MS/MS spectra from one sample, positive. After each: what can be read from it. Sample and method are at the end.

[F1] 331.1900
81.0703/152 [C6H9+], 93.0699/136 [C7H9+], 95.0856/245 [C7H11+], 97.0649/156 [C6H9O+], 105.0700/123 [C8H9+], 107.0857/167 [C8H11+], 113.0960/124 [C7H13O+], 121.1012/200 [C9H13+], 133.1012/113 [C10H13+ (C10H14O4 lost)], 159.1171/120 [C12H15+ (C8H12O4 lost)], 161.0963/186 [C11H13O+ (C9H14O3 lost)], 189.0910/576 [C12H13O2+ (C8H14O2 lost)], 204.1144/397 [C13H16O2+•], 277.2164/163, 285.1850/187 [C19H25O2+ (CH2O2 lost)], 295.2266/266, 313.1789/259, 331.1889/1000 [precursor]
Assignment: The ion is C20H27O4+. Confidence 1.00. Retention time: 541 s.

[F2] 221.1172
85.0286/1000 [C4H5O2+ (C9H12O lost)], 90.9766/37, 95.0856/76 [C7H11+ (C6H6O3 lost)], 109.0649/39, 121.0648/69 [C8H9O+ (C5H8O2 lost)], 135.0805/43 [C9H11O+ (C4H6O2 lost)], 137.0961/224 [C9H13O+ (C4H4O2 lost)], 161.0962/361 [C11H13O+ (C2H4O2 lost)], 163.0755/88 [C10H11O2+ (C3H6O lost)], 179.1067/37, 203.1066/79 [C13H15O2+ (H2O lost)], 221.1170/90 [precursor]
Assignment: The ion is C13H17O3+. Confidence 1.00. Retention time: 545 s.

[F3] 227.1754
83.0857/60 [C6H11+ (C6H12N2O2 lost)], 90.9767/220, 100.1121/1000 [C6H14N+ (C6H9NO2 lost)], 109.0651/31, 121.1013/41 [C9H13+ (C3H10N2O2 lost)], 123.0804/45, 181.1778/54, 195.1015/60, 209.1650/287 [C12H21N2O+ (H2O lost)], 227.1754/406 [precursor]
Assignment: The ion is C12H23N2O2+. Confidence 1.00. Retention time: 547 s.

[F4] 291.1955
95.0856/58 [C7H11+ (C11H16O3 lost)], 107.0855/65 [C8H11+ (C10H16O3 lost)], 119.0857/51 [C9H11+ (C9H16O3 lost)], 133.1012/78 [C10H13+ (C8H14O3 lost)], 171.1168/77 [C13H15+ (C5H12O3 lost)], 175.1117/139 [C12H15O+ (C6H12O2 lost)], 199.1119/46, 203.1431/91 [C14H19O+ (C4H8O2 lost)], 211.1477/57 [C16H19+ (C2H8O3 lost)], 213.1638/96 [C16H21+ (C2H6O3 lost)], 215.1432/65 [C15H19O+ (C3H8O2 lost)], 227.1799/49 [C17H23+ (CH2O2 + H2O lost)], 229.1588/131 [C16H21O+ (C2H6O2 lost)], 231.1395/63, 231.1744/289 [C16H23O+ (C2H4O2 lost)], 255.1745/144 [C18H23O+ (2 H2O lost)], 273.1850/1000 [C18H25O2+ (H2O lost)], 291.1953/428 [precursor]
Assignment: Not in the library, but it fragments like androstanedione (CC12CCC3C(CCC4CC(=O)CCC43C)C1CCC2=O) offset by +1.9793 = +O -CH2. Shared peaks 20, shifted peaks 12. Likely C18H26O3, observed as [M+H]+. The formula is firmer than the structure. Retention time: 547 s.

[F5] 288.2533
88.0757/1000 [C4H10NO+], 106.0863/233 [C4H12NO2+ (C12H22O lost)], 227.2006/571 [C14H27O2+ (C2H7NO lost)], 288.2533/343 [precursor]
Assignment: C16H33NO3, seen as [M+H]+. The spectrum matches Lauryl diethanolamide, CCCCCCCCCCCC(=O)N(CCO)CCO (MSI level 2). Branching and double-bond position are not determined by this spectrum. Belongs to Lipids and lipid-like molecules / Fatty Acyls. Retention time: 548 s.

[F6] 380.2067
95.0491/157 [C6H7O+], 95.0855/107 [C7H11+], 97.0648/165 [C6H9O+], 99.0440/129 [C5H7O2+], 107.0855/111 [C8H11+], 113.0598/113 [C6H9O2+], 123.0801/104, 135.0802/125 [C9H11O+], 159.1169/147 [C12H15+], 177.1274/724 [C12H17O+], 203.1065/134 [C13H15O2+ (C7H15NO4 lost)], 205.0858/250 [C12H13O3+ (C8H17NO3 lost)], 231.1383/111 [C15H19O2+ (C5H11NO4 lost)], 259.1694/169 [C17H23O2+ (C3H7NO4 lost)], 287.1643/832 [C18H23O3+ (C2H7NO3 lost)], 339.1560/137, 362.1965/1000 [C20H28NO5+ (H2O lost)], 380.2079/407 [precursor]
Assignment: The ion is C20H30NO6+. Confidence 1.00. Retention time: 551 s.

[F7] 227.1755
83.0857/45 [C6H11+ (C6H12N2O2 lost)], 90.9767/271, 100.1121/1000 [C6H14N+ (C6H9NO2 lost)], 123.0805/45, 209.1652/290 [C12H21N2O+ (H2O lost)], 227.1758/402 [precursor]
Assignment: The ion is C12H23N2O2+. Confidence 1.00. Retention time: 554 s.

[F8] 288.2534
81.0701/60 [C6H9+], 83.0858/52 [C6H11+], 88.0758/1000 [C4H10NO+], 95.0856/94 [C7H11+ (C9H23NO3 lost)], 97.0649/106 [C6H9O+ (C10H25NO2 lost)], 99.0441/94 [C5H7O2+ (C11H27NO lost)], 101.0600/60 [C5H9O2+ (C11H25NO lost)], 106.0864/259 [C4H12NO2+ (C12H22O lost)], 109.0648/55 [C7H9O+ (C9H25NO2 lost)], 109.1013/70 [C8H13+ (C8H21NO3 lost)], 111.0804/102 [C7H11O+ (C9H23NO2 lost)], 113.0596/130 [C6H9O2+ (C10H25NO lost)], 123.0805/84, 125.0959/48 [C8H13O+ (C8H21NO2 lost)], 153.0908/47 [C9H13O2+ (C7H21NO lost)], 227.2008/558 [C14H27O2+ (C2H7NO lost)], 253.1797/51, 288.2542/382 [precursor]
Assignment: C16H34NO3+; most likely C16H33NO3 as [M+H]+. No structure assigned. Likely class: Fatty Acyls. Confidence 0.94. Retention time: 554 s.

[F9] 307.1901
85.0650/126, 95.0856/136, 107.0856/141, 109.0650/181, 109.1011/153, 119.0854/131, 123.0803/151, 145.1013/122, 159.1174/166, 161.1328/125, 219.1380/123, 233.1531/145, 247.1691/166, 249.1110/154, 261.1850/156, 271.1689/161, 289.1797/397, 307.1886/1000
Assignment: Unknown. Retention time: 555 s.

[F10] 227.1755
83.0857/50 [C6H11+ (C6H12N2O2 lost)], 90.9767/286, 100.1121/1000 [C6H14N+ (C6H9NO2 lost)], 123.0804/51, 209.1653/329 [C12H21N2O+ (H2O lost)], 227.1756/466 [precursor]
Assignment: The ion is C12H23N2O2+. Confidence 1.00. Retention time: 561 s.

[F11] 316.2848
81.0701/1000 [C6H9+], 83.0857/781 [C6H11+], 95.0856/988 [C7H11+], 97.1012/781 [C7H13+], 107.0855/260 [C8H11+], 109.1012/677 [C8H13+], 111.1168/366 [C8H15+], 121.1012/275 [C9H13+ (C9H25NO3 lost)], 123.1168/450 [C9H15+ (C9H23NO3 lost)], 133.1012/385 [C10H13+ (C8H25NO3 lost)], 141.1274/345 [C9H17O+ (C9H21NO2 lost)], 147.1167/276 [C11H15+ (C7H23NO3 lost)], 155.1431/355 [C10H19O+ (C8H19NO2 lost)], 161.1326/275 [C12H17+ (C6H21NO3 lost)], 245.2265/699 [C18H29+ (H9NO3 lost)], 263.2371/648 [C18H31O+ (2 H2O + NH3 lost)], 298.2742/365 [C18H36NO2+ (H2O lost)], 299.2581/393 [C18H35O3+ (NH3 lost)]
Assignment: The ion is C18H38NO3+. Confidence 1.00. Retention time: 571 s.

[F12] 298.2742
81.0701/1000 [C6H9+], 83.0857/777 [C6H11+], 95.0856/957 [C7H11+], 97.1013/786 [C7H13+], 109.1012/696 [C8H13+ (C10H23NO2 lost)], 111.1168/364 [C8H15+ (C10H21NO2 lost)], 123.1167/500 [C9H15+ (C9H21NO2 lost)], 133.1011/337 [C10H13+ (C8H23NO2 lost)], 135.1168/380 [C10H15+ (C8H21NO2 lost)], 141.1275/357 [C9H17O+ (C9H19NO lost)], 147.1168/357 [C11H15+ (C7H21NO2 lost)], 155.1431/458 [C10H19O+ (C8H17NO lost)], 161.1326/333 [C12H17+ (C6H19NO2 lost)], 195.1380/526, 245.2263/605 [C18H29+ (2 H2O + NH3 lost)], 263.2007/342, 263.2371/526 [C18H31O+ (H2O + NH3 lost)], 298.2742/455 [precursor]
Assignment: The ion is C18H36NO2+. Likely class: Fatty Acyls. Confidence 1.00. Retention time: 572 s.

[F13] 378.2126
83.0495/202 [C5H7O+], 85.0287/159 [C4H5O2+], 85.0650/382 [C5H9O+], 93.0699/166 [C7H9+], 95.0494/259 [C6H7O+], 95.0855/366 [C7H11+], 97.0648/977 [C6H9O+], 99.0441/1000 [C5H7O2+], 101.0597/368 [C5H9O2+], 109.0651/268 [C7H9O+], 109.1014/201 [C8H13+], 111.0805/479 [C7H11O+], 113.0598/393 [C6H9O2+], 115.0755/414 [C6H11O2+], 121.1013/233 [C9H13+], 123.0805/455, 141.0910/349 [C8H13O2+], 343.1906/178
Assignment: The ion is C17H32NO8+. Confidence 0.95. Retention time: 585 s.
Possible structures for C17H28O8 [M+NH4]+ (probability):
C(OCC(COCC1CO1)(COCC1CO1)COCC1CO1)C1CO1 (0.25)
something else (0.75)

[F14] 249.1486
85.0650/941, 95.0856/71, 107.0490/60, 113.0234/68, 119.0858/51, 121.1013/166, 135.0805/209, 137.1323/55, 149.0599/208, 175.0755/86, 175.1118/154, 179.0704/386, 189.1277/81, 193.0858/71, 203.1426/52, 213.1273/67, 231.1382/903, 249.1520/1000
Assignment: No confident match or formula. Retention time: 586 s.

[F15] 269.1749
95.0855/51 [C7H11+ (C8H14O4 lost)], 107.0855/43 [C8H11+ (C7H14O4 lost)], 109.1012/166 [C8H13+ (C7H12O4 lost)], 111.0804/35, 125.0961/46 [C8H13O+ (C7H12O3 lost)], 135.0804/111 [C9H11O+ (C6H14O3 lost)], 137.0961/91 [C9H13O+ (C6H12O3 lost)], 139.0753/123 [C8H11O2+ (C7H14O2 lost)], 149.1326/125 [C11H17+ (C4H8O4 lost)], 151.1481/115 [C11H19+ (C4H6O4 lost)], 167.1431/88 [C11H19O+ (C4H6O3 lost)], 175.1482/43 [C13H19+ (C2H6O4 lost)], 191.1431/65 [C13H19O+ (C2H6O3 lost)], 193.1587/85 [C13H21O+ (C2H4O3 lost)], 195.1380/1000 [C12H19O2+ (C3H6O2 lost)], 237.1486/48 [C14H21O3+ (CH4O lost)], 269.1749/157 [precursor]
Assignment: C15H25O4+; most likely C15H24O4 as [M+H]+. No structure assigned. Confidence 0.91. Retention time: 589 s.

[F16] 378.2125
83.0493/246 [C5H7O+], 85.0285/165 [C4H5O2+], 85.0648/353 [C5H9O+], 95.0490/219 [C6H7O+], 95.0855/339 [C7H11+], 97.0649/988 [C6H9O+], 99.0441/1000 [C5H7O2+], 101.0598/420 [C5H9O2+], 109.0648/205 [C7H9O+], 109.1012/170 [C8H13+], 111.0805/367 [C7H11O+], 113.0597/443 [C6H9O2+], 115.0755/307 [C6H11O2+], 123.0805/349, 131.0703/204 [C6H11O3+], 137.0961/197 [C9H13O+], 141.0910/236 [C8H13O2+], 329.1752/291
Assignment: The ion is C17H32NO8+. Confidence 0.95. Retention time: 592 s.
Possible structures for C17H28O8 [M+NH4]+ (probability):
C(OCC(COCC1CO1)(COCC1CO1)COCC1CO1)C1CO1 (0.25)
something else (0.75)

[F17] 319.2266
93.0699/198 [C7H9+], 95.0856/260 [C7H11+], 97.0648/260 [C6H9O+], 105.0700/164 [C8H9+], 107.0855/192 [C8H11+], 109.0648/154 [C7H9O+], 109.1012/248 [C8H13+], 119.0855/157 [C9H11+], 121.1013/204 [C9H13+ (C11H18O3 lost)], 123.0805/177, 159.1171/331 [C12H15+ (C8H16O3 lost)], 171.1165/208 [C13H15+ (C7H16O3 lost)], 173.1320/159 [C13H17+ (C7H14O3 lost)], 185.1326/160 [C14H17+ (C6H14O3 lost)], 287.1634/154, 301.1796/185, 301.2166/223 [C20H29O2+ (H2O lost)], 319.2252/1000 [precursor]
Assignment: The ion is C20H31O3+. Confidence 1.00. Retention time: 592 s.

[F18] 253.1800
95.0492/33, 97.0285/78 [C5H5O2+ (C10H20O lost)], 109.1013/30, 123.0431/110 [C7H7O2+ (C8H18O lost)], 141.0546/462 [C7H9O3+ (C8H16 lost)], 151.1118/45 [C10H15O+ (C5H10O2 lost)], 179.1068/177 [C11H15O2+ (C4H10O lost)], 195.1000/31, 197.1173/1000 [C11H17O3+ (C4H8 lost)], 253.1801/174 [precursor]
Assignment: C15H25O3+; most likely C15H24O3 as [M+H]+. No structure assigned. Confidence 0.95. Retention time: 597 s.

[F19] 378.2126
79.0545/205 [C6H7+], 81.0699/158 [C6H9+], 83.0493/210 [C5H7O+], 85.0650/610 [C5H9O+], 95.0493/224 [C6H7O+], 95.0857/257 [C7H11+], 97.0648/1000 [C6H9O+], 99.0441/976 [C5H7O2+], 101.0598/447 [C5H9O2+], 109.0651/231 [C7H9O+], 111.0806/311 [C7H11O+], 113.0598/523 [C6H9O2+], 115.0756/423 [C6H11O2+], 123.0805/552, 131.0702/194 [C6H11O3+], 141.0909/503 [C8H13O2+], 142.0987/195, 378.2119/325 [precursor]
Assignment: The ion is C17H32NO8+. Confidence 0.95. Retention time: 597 s.
Possible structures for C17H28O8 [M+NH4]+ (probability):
C(OCC(COCC1CO1)(COCC1CO1)COCC1CO1)C1CO1 (0.25)
something else (0.75)

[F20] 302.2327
81.0701/281 [C6H9+], 85.0650/391 [C5H9O+], 95.0493/211 [C6H7O+], 95.0856/371 [C7H11+], 113.0598/1000 [C6H9O2+ (C10H23NO2 lost)], 131.0704/725 [C6H11O3+ (C10H21NO lost)], 137.1326/127 [C10H17+ (C6H15NO4 lost)], 167.1068/352, 169.0860/203, 179.1434/116, 197.1535/115 [C12H21O2+ (C4H11NO2 lost)], 207.1381/104 [C13H19O2+ (C3H13NO2 lost)], 211.1325/175, 225.1487/257 [C13H21O3+ (C3H11NO lost)], 253.1436/417, 267.1593/253, 284.2950/380, 285.2062/142 [C16H29O4+ (NH3 lost)]
Assignment: C16H32NO4+; most likely C16H28O4 as [M+NH4]+. No structure assigned. Confidence 0.94. Retention time: 599 s.

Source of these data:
Source given for the study: environmental samples
Mass spectrometer: Q Exactive
Preparation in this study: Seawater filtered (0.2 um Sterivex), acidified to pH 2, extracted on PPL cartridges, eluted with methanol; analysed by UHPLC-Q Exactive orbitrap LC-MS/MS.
Sample metadata: setting: dark incubation experiment; material: seawater dissolved organic matter extract; extract: PPL solid-phase extraction, methanol eluate; time: initial
Project: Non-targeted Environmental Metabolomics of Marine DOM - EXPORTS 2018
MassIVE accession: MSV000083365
